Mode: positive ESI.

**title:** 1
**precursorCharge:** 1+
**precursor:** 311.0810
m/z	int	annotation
92.0492	18	C6H6N+
108.0440	43	C6H6NO+
127.0494	3	C5H7N2O2+
141.0529	4
154.0615	8	C6H8N3O2+
155.0679	7
156.0110	34	C6H6NO2S+
156.0765	100	C6H10N3O2+
157.0780	5
173.0581	9
218.0234	8	C6H8N3O4S+ (C6H7N lost)
230.0788	4
245.1032	9	C12H13N4O2+ (H2O2S lost)
311.0805	13	precursor
Call: Neutral formula C12H14N4O4S ([M+H]+); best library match Sulfadimethoxine, SMILES COc1cc(NS(=O)(=O)c2ccc(N)cc2)nc(OC)n1. The spectrum does not separate it from Sulfadoxine (COc1ncnc(NS(=O)(=O)c2ccc(N)cc2)c1OC). Retention time: 236 s.

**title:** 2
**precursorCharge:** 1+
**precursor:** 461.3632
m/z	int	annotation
119.0848	29	C9H11+
145.1006	29	C11H13+
147.1176	31
159.1171	33	C12H15+
161.1346	32
173.1318	44	C13H17+
175.1495	40
177.1632	37	C13H21+
187.1472	97	C14H19+
189.1635	52	C14H21+
201.1610	38
203.1792	34	C15H23+
233.1539	100	C15H21O2+
234.1581	32
Call: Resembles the [M+H]+ spectrum of Platanic acid (CC(=O)C1CCC2(C(=O)O)CCC3(C)C(CCC4C5(C)CCC(O)C(C)(C)C5CCC43C)C12, m/z 459.3469); the precursor differs by +H2. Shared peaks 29, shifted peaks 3. So [M+H]+ of C29H48O4. The formula is firmer than the structure. Retention time: 361 s.

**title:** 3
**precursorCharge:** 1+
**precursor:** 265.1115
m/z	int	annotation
80.0487	3
81.0443	12	C4H5N2+
84.9579	4
98.9745	37
110.9740	3
113.0292	3
116.9849	4
122.0706	100	C6H8N3+
123.0745	9
126.0376	3
143.0196	4
144.0474	35	C6H10NOS+
144.9804	8
158.9962	9
Call: The ion is C12H17N4OS+. Class: Diazines. (p = 1.00). Retention time: 13 s.

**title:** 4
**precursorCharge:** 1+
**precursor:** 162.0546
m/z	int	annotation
89.0380	27	C7H5+ (C2H3NO2 lost)
116.0486	100	C8H6N+ (CH2O2 lost)
117.0504	9
144.0433	90	C9H6NO+ (H2O lost)
145.0477	8
162.0542	67	precursor
Call: Ion C9H8NO2+, likely [M+H]+ of C9H7NO2; structure open. (p = 0.99). Retention time: 159 s.
Chance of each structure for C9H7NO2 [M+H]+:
  2,4-Quinolinediol, Oc1cc(O)c2ccccc2n1 0.22
  2,8-Quinolinediol, O=c1ccc2cccc(O)c2[nH]1 0.06
  quinoline-2,6-diol, Oc1ccc2nc(O)ccc2c1 0.04
  7-hydroxy-1H-quinolin-2-one, O=c1ccc2ccc(O)cc2[nH]1 0.04
  something else 0.64

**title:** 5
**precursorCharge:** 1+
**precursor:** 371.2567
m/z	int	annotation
105.0677	22
107.0846	34	C8H11+
131.0865	27
135.1177	23
145.1004	32	C11H13+
147.1161	39	C11H15+
149.1312	23	C11H17+
159.1164	44	C12H15+
161.1320	28	C12H17+
171.1150	29
173.1313	21	C13H17+
195.1369	30	C12H19O2+
337.2518	23
355.2631	100
Call: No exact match. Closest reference: 1beta,3alpha,7alpha-Trihydroxy-5beta-cholan-24-oic Acid, CC(CCC(=O)O)C1CCC2C3C(O)CC4CC(O)CC(O)C4(C)C3CCC12C ([M+H-2H2O]+ 373.2737), shifted by -2.0157 (-H2). (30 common, 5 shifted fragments) That gives C24H35O3+. The formula is firmer than the structure. Retention time: 297 s.

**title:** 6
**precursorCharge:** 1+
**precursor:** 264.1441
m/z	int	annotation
86.0964	6	C5H12N+
87.0311	6
98.0958	7	C6H12N+
114.0546	4	C5H8NO2+
126.0553	5	C6H8NO2+
128.1068	8	C7H14NO+
131.0566	19
152.0564	9
182.1163	27	C10H16NO2+ (CH6O4 lost)
200.1284	100	C10H18NO3+ (CH2O2 + H2O lost)
201.1319	11
210.1122	5	C11H16NO3+ (3 H2O lost)
228.1227	25	C11H18NO4+ (2 H2O lost)
246.1333	10	C11H20NO5+ (H2O lost)
Call: Ion C11H22NO6+, likely [M+H]+ of C11H21NO6; structure open. (p = 0.97). Retention time: 22 s.
Chance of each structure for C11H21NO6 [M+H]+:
  CC(C)CC(NCC(=O)C(O)C(O)CO)C(=O)O 0.19
  CC(C)CC(NCC1(O)OCC(O)C1O)C(=O)O (in silico) 0.16
  something else 0.65

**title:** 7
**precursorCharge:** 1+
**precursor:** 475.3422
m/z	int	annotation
107.0857	33	C8H11+
119.0844	59	C9H11+
133.1008	54	C10H13+
135.1176	37
159.1159	57	C12H15+
161.1316	97	C12H17+
173.1328	47	C13H17+
175.1482	52	C13H19+
201.1642	100	C15H21+
215.1794	47	C16H23+
219.1737	86	C15H23O+
313.2170	36
439.3211	64	C29H43O3+ (2 H2O lost)
457.3322	40
Call: The ion is C29H47O5+. (p = 0.99). Retention time: 300 s.

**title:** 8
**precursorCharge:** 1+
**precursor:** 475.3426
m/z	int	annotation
119.0861	41	C9H11+
147.1160	39	C11H15+
149.1325	36	C11H17+
159.1181	36
161.1328	57	C12H17+
173.1327	60	C13H17+
175.1486	100	C13H19+
185.1309	32
187.1472	97	C14H19+
189.1631	36	C14H21+
199.1479	27	C15H19+
201.1624	62	C15H21+
233.1517	66
247.1700	70
Call: Ion C29H47O5+, likely [M+H]+ of C29H46O5; structure open. (p = 0.92). Retention time: 337 s.

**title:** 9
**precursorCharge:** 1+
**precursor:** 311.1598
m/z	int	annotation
106.0405	9	C7H6O+•
108.0443	7	C6H6NO+
112.0400	9
120.0431	5	C7H6NO+
148.0411	5
149.0705	8	C8H9N2O+
176.0553	27	C6H10NO5+
193.0959	24	C10H13N2O2+
209.1266	7
211.1067	52	C10H15N2O3+
212.1089	6
293.1489	12	C15H21N2O4+ (H2O lost)
295.0948	6
311.1589	100	precursor
Call: Tentative composition C15H23N2O5+. (p = 0.59). Retention time: 157 s.

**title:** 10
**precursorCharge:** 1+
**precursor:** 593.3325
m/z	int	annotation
180.1010	35	C10H14NO2+
181.1033	5
301.1546	100	C17H21N2O3+
302.1613	12	C17H22N2O3+•
303.1658	10	C12H23N4O5+
Call: The ion is C33H45N4O6+. (p = 1.00). Retention time: 410 s.

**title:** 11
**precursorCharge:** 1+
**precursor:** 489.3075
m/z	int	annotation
86.0952	34
116.0699	18	C5H10NO2+
120.0815	47
133.1046	6
154.0886	5
229.1549	10	C11H21N2O3+
231.1392	5
233.1647	100	C14H21N2O+
234.1682	14
261.1579	32	C15H21N2O2+
Call: The ion is C26H41N4O5+. (p = 1.00). Retention time: 251 s.

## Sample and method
Source: Mus musculus
Instrument: maXis
Extract: 50% methanol
Treatment: control (no stimulation)
Latitude and longitude as deposited: 34.15 N, 118.14 W
Genotype: ChAT-Cre
Time: post-injection day 9
Material: fecal pellet
Method: C18 UHPLC maXis positive
Project: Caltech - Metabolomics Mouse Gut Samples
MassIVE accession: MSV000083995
